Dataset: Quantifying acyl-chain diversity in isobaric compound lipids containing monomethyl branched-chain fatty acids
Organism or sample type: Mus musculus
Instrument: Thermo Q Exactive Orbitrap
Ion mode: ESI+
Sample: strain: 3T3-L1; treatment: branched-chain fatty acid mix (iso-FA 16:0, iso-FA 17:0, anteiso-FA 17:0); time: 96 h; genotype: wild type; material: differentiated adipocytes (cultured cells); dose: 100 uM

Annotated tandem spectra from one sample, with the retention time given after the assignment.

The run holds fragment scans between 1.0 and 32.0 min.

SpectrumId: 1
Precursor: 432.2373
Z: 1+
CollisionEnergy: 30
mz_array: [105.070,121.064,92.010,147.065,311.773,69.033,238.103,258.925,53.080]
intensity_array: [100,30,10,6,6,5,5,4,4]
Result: Tentative composition C24H34NO6+. It comes off at 2.8 min.
Assigned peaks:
147.065: C6H11O4+
121.064: C8H9O+
105.070: C8H9+
69.033: C4H5O+

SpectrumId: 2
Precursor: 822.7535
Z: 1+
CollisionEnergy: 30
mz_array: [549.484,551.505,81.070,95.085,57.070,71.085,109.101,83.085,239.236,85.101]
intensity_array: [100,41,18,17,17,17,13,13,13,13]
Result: triacylglycerol; TG 48:1; C51H96O6; [M+NH4]+. It comes off at 1.0 min.
Assigned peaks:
239.236: C16H31O+
109.101: C8H13+
95.085: C7H11+
85.101: C6H13+
83.085: C6H11+
81.070: C6H9+
71.085: C5H11+
57.070: C4H9+

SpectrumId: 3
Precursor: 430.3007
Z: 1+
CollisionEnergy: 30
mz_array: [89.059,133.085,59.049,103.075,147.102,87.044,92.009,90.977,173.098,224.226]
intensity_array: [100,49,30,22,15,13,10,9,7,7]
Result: Likely formula C19H40O9 ([M+NH4]+, ion C19H44NO9+). Class: Organooxygen compounds. It comes off at 2.6 min.
Assigned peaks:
147.102: C7H15O3+
133.085: C6H13O3+
103.075: C5H11O2+
89.059: C4H9O2+
87.044: C4H7O2+
59.049: C3H7O+

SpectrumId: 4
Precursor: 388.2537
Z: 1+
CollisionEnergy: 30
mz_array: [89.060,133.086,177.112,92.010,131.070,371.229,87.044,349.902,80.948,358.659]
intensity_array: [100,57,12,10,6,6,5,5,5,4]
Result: Best structure, with high confidence: Octaethylene glycol, OCCOCCOCCOCCOCCOCCOCCOCCO (C16H34O9, [M+NH4]+). Class: Organooxygen compounds. It comes off at 2.6 min.
Structure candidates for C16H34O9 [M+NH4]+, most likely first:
0.90 Octaethylene glycol, OCCOCCOCCOCCOCCOCCOCCOCCO
0.10 none of these
Assigned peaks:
177.112: C8H17O4+ (*CCOCCOCCOCCO)
133.086: C6H13O3+ (*CCOCCOCCO)
131.070: C6H11O3+
89.060: C4H9O2+ (*CCOCCO)
87.044: C4H7O2+

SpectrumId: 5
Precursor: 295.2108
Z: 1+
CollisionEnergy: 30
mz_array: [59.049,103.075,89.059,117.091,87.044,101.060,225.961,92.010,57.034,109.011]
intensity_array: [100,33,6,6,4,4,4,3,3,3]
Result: Likely formula C14H30O6 ([M+H]+, ion C14H31O6+). Class: Organooxygen compounds. It comes off at 2.7 min.
Structure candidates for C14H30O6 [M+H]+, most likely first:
0.08 COCCOCCCOCCCOCCOCCOC (in silico)
0.06 CC(O)COCC(C)OCCOC(C)COCC(C)O
0.05 CC(O)COC(C)COCCOCC(C)OCC(C)O
0.03 OCCCOCCCOCCCOCCOCCCO (in silico)
0.78 none of these
Assigned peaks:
117.091: C6H13O2+
103.075: C5H11O2+
89.059: C4H9O2+
59.049: C3H7O+

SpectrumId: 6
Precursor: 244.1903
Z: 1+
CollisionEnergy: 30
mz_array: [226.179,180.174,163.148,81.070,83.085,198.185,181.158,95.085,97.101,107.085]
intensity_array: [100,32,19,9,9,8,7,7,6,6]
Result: Likely formula C13H25NO3 ([M+H]+, ion C13H26NO3+). Class: Fatty Acyls. It comes off at 2.8 min.
Structure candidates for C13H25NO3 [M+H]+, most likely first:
0.21 13-amino-13-oxotridecanoic acid, NC(=O)CCCCCCCCCCCC(=O)O (in silico)
0.79 none of these
Assigned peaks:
226.179: C13H24NO2+ loss of H2O
198.185: C12H24NO+ loss of CH2O2
181.158: C12H21O+ loss of CH5NO2
180.174: C12H22N+ loss of CH2O2 + H2O
163.148: C12H19+ loss of CH7NO3
107.085: C8H11+
97.101: C7H13+
95.085: C7H11+
83.085: C6H11+
81.070: C6H9+

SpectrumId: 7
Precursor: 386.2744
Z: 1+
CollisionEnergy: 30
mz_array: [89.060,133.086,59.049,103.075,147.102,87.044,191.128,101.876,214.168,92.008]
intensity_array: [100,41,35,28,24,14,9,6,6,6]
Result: Likely formula C17H36O8 ([M+NH4]+, ion C17H40NO8+). It comes off at 2.6 min.
Assigned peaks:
191.128: C9H19O4+
133.086: C6H13O3+
103.075: C5H11O2+
89.060: C4H9O2+
87.044: C4H7O2+
59.049: C3H7O+

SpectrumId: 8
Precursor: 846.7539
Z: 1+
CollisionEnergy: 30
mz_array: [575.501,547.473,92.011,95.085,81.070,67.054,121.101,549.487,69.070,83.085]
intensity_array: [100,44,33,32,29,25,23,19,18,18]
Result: Level 3: TG 50:3 | C53H96O6 | [M+NH4]+. Only the total of carbons and double bonds is known. It comes off at 1.1 min.
Assigned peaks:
575.501: C37H67O4+
549.487: C35H65O4+
121.101: C9H13+
95.085: C7H11+
83.085: C6H11+
81.070: C6H9+
69.070: C5H9+
67.054: C5H7+

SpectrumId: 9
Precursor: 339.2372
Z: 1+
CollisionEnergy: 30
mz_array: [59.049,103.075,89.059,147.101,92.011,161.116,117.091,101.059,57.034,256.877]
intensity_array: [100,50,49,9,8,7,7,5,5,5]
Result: Likely formula C16H34O7 ([M+H]+, ion C16H35O7+). Class: Organooxygen compounds. It comes off at 2.7 min.
Assigned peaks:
161.116: C8H17O3+
147.101: C7H15O3+
117.091: C6H13O2+
103.075: C5H11O2+
101.059: C5H9O2+
89.059: C4H9O2+
59.049: C3H7O+
57.034: C3H5O+

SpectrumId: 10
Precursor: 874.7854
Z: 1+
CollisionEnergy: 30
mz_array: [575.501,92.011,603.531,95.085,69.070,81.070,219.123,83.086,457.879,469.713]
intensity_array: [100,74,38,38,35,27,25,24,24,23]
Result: triacylglycerol; TG 52:3; C55H100O6; [M+NH4]+. It comes off at 1.1 min.
Assigned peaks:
575.501: C37H67O4+
95.085: C7H11+
83.086: C6H11+
81.070: C6H9+
69.070: C5H9+

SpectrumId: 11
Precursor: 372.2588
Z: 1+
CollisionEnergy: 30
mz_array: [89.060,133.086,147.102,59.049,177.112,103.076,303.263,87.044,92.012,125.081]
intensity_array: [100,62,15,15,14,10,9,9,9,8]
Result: Likely formula C16H34O8 ([M+NH4]+, ion C16H38NO8+). Class: Organooxygen compounds. It comes off at 2.6 min.
Structure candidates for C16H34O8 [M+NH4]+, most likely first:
0.08 COCCOCCOCCOCCOCCOCCOCCOC
0.06 CC(O)COC(C)COCCOCCOCCOCCOCCO (in silico)
0.04 OCCCOCCOCCOCCOCCOCCOCCCO
0.82 none of these
Assigned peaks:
177.112: C8H17O4+
147.102: C7H15O3+
133.086: C6H13O3+
103.076: C5H11O2+
89.060: C4H9O2+
87.044: C4H7O2+
59.049: C3H7O+

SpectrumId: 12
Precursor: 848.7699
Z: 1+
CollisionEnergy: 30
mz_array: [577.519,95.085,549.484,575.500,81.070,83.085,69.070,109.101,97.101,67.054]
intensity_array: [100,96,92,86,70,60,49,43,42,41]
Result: [M+NH4]+ of TG 50:2, C53H98O6 (rule-based lipid annotation). Sum composition; the individual chains are not resolved. It comes off at 1.0 min.
Assigned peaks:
577.519: C37H69O4+
109.101: C8H13+
97.101: C7H13+
95.085: C7H11+
83.085: C6H11+
81.070: C6H9+
69.070: C5H9+
67.054: C5H7+

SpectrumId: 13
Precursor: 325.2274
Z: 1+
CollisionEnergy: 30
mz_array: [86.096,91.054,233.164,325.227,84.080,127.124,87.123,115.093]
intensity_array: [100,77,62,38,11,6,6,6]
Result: Best structure, with high confidence: Denatonium, CC[N+](CC)(CC(=O)Nc1c(C)cccc1C)Cc1ccccc1 (C21H29N2O, [M]+). Class: Carboxylic acids and derivatives. It comes off at 2.5 min.
Structure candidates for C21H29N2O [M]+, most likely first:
0.90 Denatonium, CC[N+](CC)(CC(=O)Nc1c(C)cccc1C)Cc1ccccc1
0.10 none of these
Assigned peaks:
325.227: precursor
233.164: C14H21N2O+ loss of C7H8
91.054: C7H7+ benzyl/tropylium
86.096: C5H12N+
84.080: C5H10N+

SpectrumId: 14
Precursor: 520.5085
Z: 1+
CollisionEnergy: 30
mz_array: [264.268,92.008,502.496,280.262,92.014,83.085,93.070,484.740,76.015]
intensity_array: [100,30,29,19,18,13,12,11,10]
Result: Ion formula C34H66NO2+; adduct and structure open. Class: Sphingolipids. It comes off at 1.3 min.
Assigned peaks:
502.496: C34H64NO+ loss of H2O
264.268: C18H34N+
93.070: C7H9+
83.085: C6H11+

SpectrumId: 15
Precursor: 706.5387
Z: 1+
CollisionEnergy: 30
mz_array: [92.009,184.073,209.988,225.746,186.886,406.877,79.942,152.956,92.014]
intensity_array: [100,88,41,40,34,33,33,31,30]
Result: Fragments are those of a phosphatidylcholine. Mass fits PC 30:0, C38H76NO8P, as [M+H]+. It comes off at 1.6 min.
Assigned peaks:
184.073: C5H15NO4P+

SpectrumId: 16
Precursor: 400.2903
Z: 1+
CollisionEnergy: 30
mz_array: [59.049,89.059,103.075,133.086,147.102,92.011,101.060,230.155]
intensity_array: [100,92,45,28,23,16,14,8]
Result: Likely formula C18H38O8 ([M+NH4]+, ion C18H42NO8+). It comes off at 2.7 min.
Assigned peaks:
147.102: C7H15O3+
133.086: C6H13O3+
103.075: C5H11O2+
101.060: C5H9O2+
89.059: C4H9O2+
59.049: C3H7O+

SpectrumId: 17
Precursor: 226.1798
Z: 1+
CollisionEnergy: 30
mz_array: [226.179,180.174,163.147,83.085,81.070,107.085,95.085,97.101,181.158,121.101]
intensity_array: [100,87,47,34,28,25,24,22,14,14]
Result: Ion formula C13H24NO2+; adduct and structure open. It comes off at 2.7 min.
Assigned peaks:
226.179: precursor
181.158: C12H21O+ loss of CH3NO
180.174: C12H22N+ loss of CH2O2
163.147: C12H19+ loss of CH5NO2
121.101: C9H13+
107.085: C8H11+
97.101: C7H13+
95.085: C7H11+
83.085: C6H11+
81.070: C6H9+

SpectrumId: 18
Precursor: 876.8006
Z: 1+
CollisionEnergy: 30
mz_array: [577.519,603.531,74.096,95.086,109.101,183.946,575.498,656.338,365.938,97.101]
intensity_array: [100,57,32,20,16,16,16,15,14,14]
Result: Ion formula C55H106NO6+; adduct and structure open. Class: Glycerolipids. It comes off at 1.1 min.
Assigned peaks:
577.519: C37H69O4+
109.101: C8H13+
97.101: C7H13+
95.086: C7H11+

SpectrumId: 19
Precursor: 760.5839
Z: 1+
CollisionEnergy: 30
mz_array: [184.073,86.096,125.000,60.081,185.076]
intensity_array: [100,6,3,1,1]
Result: Fragments are those of a phosphatidylcholine. Mass fits PC 34:1, C42H82NO8P, as [M+H]+. Sum composition; the individual chains are not resolved. It comes off at 1.0 min.
Assigned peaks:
184.073: C5H15NO4P+
86.096: C5H12N+

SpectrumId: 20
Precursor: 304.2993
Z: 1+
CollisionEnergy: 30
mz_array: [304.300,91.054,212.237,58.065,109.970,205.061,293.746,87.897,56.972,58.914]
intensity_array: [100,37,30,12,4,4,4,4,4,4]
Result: [M]+ of C21H38N: Benzododecinium, CCCCCCCCCCCC[N+](C)(C)Cc1ccccc1, or an isomer much like it. Class: Benzene and substituted derivatives. It comes off at 3.0 min.
Structure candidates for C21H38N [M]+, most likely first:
0.94 Benzododecinium, CCCCCCCCCCCC[N+](C)(C)Cc1ccccc1
0.06 none of these
Assigned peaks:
304.300: precursor
212.237: C14H30N+ loss of C7H8
91.054: C7H7+
58.065: C3H8N+

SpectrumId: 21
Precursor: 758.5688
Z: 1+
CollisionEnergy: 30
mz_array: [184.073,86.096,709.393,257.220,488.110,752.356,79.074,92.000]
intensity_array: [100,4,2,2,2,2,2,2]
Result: [M+H]+ of PC 34:2, C42H80NO8P (rule-based lipid annotation). It comes off at 1.1 min.
Assigned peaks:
184.073: C5H15NO4P+

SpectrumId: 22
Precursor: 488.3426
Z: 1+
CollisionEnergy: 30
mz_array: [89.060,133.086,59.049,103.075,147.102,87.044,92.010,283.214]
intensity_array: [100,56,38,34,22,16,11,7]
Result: Likely formula C22H46O10 ([M+NH4]+, ion C22H50NO10+). Class: Organooxygen compounds. It comes off at 2.6 min.
Structure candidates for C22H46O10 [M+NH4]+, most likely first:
0.28 CCCOCCOCCOCCOCCOCCOCCOCCOCCOCCOC
0.11 COCCOCCOCCOCCOCCOCCOCCOCCOCCOC(C)C
0.61 none of these
Assigned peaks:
147.102: C7H15O3+
133.086: C6H13O3+
103.075: C5H11O2+
89.060: C4H9O2+
87.044: C4H7O2+
59.049: C3H7O+

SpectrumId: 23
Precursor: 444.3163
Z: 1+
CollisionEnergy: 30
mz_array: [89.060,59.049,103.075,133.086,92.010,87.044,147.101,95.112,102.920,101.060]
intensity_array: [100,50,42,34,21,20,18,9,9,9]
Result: Likely formula C20H42O9 ([M+NH4]+, ion C20H46NO9+). Class: Organooxygen compounds. It comes off at 2.6 min.
Assigned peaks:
147.101: C7H15O3+
133.086: C6H13O3+
103.075: C5H11O2+
101.060: C5H9O2+
89.060: C4H9O2+
87.044: C4H7O2+
59.049: C3H7O+

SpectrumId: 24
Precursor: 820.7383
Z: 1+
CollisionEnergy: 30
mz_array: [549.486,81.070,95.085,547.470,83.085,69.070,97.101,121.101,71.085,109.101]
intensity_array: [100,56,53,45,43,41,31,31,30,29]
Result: Lipid: TG 48:2 (C51H94O6, [M+NH4]+). It comes off at 1.1 min.
Assigned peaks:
549.486: C35H65O4+
547.470: C35H63O4+
121.101: C9H13+
109.101: C8H13+
97.101: C7H13+
95.085: C7H11+
83.085: C6H11+
81.070: C6H9+
71.085: C5H11+
69.070: C5H9+

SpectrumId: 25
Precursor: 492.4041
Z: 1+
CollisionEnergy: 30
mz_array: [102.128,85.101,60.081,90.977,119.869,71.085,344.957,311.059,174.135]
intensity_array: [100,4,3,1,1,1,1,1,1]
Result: Tentative composition C30H54NO4+. It comes off at 1.0 min.
Assigned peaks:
85.101: C6H13+

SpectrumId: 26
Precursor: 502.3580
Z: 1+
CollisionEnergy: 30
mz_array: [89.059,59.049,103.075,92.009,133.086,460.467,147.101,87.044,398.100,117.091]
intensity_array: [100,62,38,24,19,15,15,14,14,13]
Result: Likely formula C23H48O10 ([M+NH4]+, ion C23H52NO10+). It comes off at 2.7 min.
Structure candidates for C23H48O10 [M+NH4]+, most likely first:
0.45 CCCCOCCOCCOCCOCCOCCOCCOCCOCCOCCOC
0.03 CCCCCOCCOCCOCCOCCOCCOCCOCCOCCOCCO
0.52 none of these
Assigned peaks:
147.101: C7H15O3+
133.086: C6H13O3+
117.091: C6H13O2+
103.075: C5H11O2+
89.059: C4H9O2+
87.044: C4H7O2+
59.049: C3H7O+

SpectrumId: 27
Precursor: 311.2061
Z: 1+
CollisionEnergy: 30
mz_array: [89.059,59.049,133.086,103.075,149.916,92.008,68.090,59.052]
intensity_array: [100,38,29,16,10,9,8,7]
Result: Likely formula C14H30O7 ([M+H]+, ion C14H31O7+). Class: Organooxygen compounds. It comes off at 2.6 min.
Structure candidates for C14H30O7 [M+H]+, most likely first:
0.08 CC(O)COC(C)COCCOCCOCCOCCO (in silico)
0.07 CC(CO)OCC(C)OCCOCCOCCOCCO (in silico)
0.03 CC(O)COCCOCCOCCOCCOCC(C)O (in silico)
0.82 none of these
Assigned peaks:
133.086: C6H13O3+
103.075: C5H11O2+
89.059: C4H9O2+
59.049: C3H7O+

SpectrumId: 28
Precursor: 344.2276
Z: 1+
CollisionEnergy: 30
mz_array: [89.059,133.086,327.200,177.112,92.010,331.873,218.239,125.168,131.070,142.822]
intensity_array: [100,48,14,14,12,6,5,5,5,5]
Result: Best structure, with high confidence: heptaethylene glycol, OCCOCCOCCOCCOCCOCCOCCO (C14H30O8, [M+NH4]+). Class: Organooxygen compounds. It comes off at 2.5 min.
Structure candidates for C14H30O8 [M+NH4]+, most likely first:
0.93 heptaethylene glycol, OCCOCCOCCOCCOCCOCCOCCO
0.07 none of these
Assigned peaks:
327.200: C14H31O8+ loss of NH3
177.112: C8H17O4+ (*CCOCCOCCOCCO)
133.086: C6H13O3+ (*CCOCCOCCO)
131.070: C6H11O3+
89.059: C4H9O2+ (*CCOCCO)

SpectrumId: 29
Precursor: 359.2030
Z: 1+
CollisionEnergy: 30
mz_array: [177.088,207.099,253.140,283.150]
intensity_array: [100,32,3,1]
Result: Ion formula C14H27N6O5+; adduct and structure open. Class: Organonitrogen compounds. It comes off at 2.8 min.
Structure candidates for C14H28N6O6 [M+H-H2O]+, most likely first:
0.30 COCN(CO)c1nc(N(COC)COC)nc(N(COC)COC)n1
0.70 none of these
Assigned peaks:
177.088: C7H9N6+

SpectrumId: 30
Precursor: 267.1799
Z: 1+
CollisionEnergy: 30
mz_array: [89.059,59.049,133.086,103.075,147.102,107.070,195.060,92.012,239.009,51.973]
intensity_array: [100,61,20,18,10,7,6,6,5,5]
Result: Likely formula C12H26O6 ([M+H]+, ion C12H27O6+). Class: Organooxygen compounds. It comes off at 2.6 min.
Structure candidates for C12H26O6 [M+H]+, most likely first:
0.08 CC(O)COCCOCCOCCOCC(C)O
0.05 CC(CO)OCCOCCOCCOC(C)CO
0.05 OCCCOCCOCCOCCOCCCO
0.04 CC(CO)OCC(C)OCCOCCOCCO (in silico)
0.03 CC(O)COC(C)COCCOCCOCCO (in silico)
0.75 none of these
Assigned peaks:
147.102: C7H15O3+
133.086: C6H13O3+
107.070: C4H11O3+
103.075: C5H11O2+
89.059: C4H9O2+
59.049: C3H7O+

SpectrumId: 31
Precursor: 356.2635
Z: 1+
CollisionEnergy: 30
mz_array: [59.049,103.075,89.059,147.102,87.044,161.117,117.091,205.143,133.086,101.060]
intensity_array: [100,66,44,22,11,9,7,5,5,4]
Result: Likely formula C16H34O7 ([M+NH4]+, ion C16H38NO7+). Class: Organooxygen compounds. It comes off at 2.7 min.
Assigned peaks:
161.117: C8H17O3+
147.102: C7H15O3+
133.086: C6H13O3+
117.091: C6H13O2+
103.075: C5H11O2+
101.060: C5H9O2+
89.059: C4H9O2+
87.044: C4H7O2+
59.049: C3H7O+

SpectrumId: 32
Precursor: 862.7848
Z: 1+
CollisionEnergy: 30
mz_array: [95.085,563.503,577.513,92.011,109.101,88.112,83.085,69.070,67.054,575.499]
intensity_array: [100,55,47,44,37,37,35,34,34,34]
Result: Ion formula C54H104NO6+; adduct and structure open. Class: Glycerolipids. It comes off at 1.4 min.
Assigned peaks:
563.503: C36H67O4+
109.101: C8H13+
95.085: C7H11+
83.085: C6H11+
69.070: C5H9+
67.054: C5H7+

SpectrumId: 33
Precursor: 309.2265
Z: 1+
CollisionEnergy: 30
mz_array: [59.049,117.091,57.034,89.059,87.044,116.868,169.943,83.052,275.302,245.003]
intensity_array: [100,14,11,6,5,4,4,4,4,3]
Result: Likely formula C15H32O6 ([M+H]+, ion C15H33O6+). It comes off at 2.8 min.
Structure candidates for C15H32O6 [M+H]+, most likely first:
0.28 PPG (5), CC(O)COC(C)COC(C)COC(C)COC(C)CO
0.08 CC(O)COCC(C)OC(C)COCC(C)OC(C)CO
0.04 CC(O)COC(C)COCC(C)OCC(C)OCC(C)O
0.03 OCCCOCCCOCCCOCCCOCCCO
0.57 none of these
Assigned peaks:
117.091: C6H13O2+
89.059: C4H9O2+
87.044: C4H7O2+
59.049: C3H7O+
57.034: C3H5O+

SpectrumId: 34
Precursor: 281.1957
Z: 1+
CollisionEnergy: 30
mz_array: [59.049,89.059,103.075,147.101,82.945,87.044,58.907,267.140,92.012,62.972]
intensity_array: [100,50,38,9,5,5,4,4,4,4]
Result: Likely formula C13H28O6 ([M+H]+, ion C13H29O6+). Class: Organooxygen compounds. It comes off at 2.6 min.
Assigned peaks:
147.101: C7H15O3+
103.075: C5H11O2+
89.059: C4H9O2+
87.044: C4H7O2+
59.049: C3H7O+

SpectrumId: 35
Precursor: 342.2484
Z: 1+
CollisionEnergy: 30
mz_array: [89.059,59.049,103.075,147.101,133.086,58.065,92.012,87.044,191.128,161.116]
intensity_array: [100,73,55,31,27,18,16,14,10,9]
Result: Likely formula C15H32O7 ([M+NH4]+, ion C15H36NO7+). It comes off at 2.6 min.
Structure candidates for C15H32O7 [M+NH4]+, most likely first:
0.18 CCOCCOCCOCCOCCOCCOCCOC
0.82 none of these
Assigned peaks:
161.116: C8H17O3+
147.101: C7H15O3+
133.086: C6H13O3+
103.075: C5H11O2+
89.059: C4H9O2+
87.044: C4H7O2+
59.049: C3H7O+

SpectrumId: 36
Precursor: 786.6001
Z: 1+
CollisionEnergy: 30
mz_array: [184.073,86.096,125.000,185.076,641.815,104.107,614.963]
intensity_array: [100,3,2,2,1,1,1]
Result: Lipid: PC 36:2 (C44H84NO8P, [M+H]+). It comes off at 1.1 min.
Assigned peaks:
184.073: C5H15NO4P+
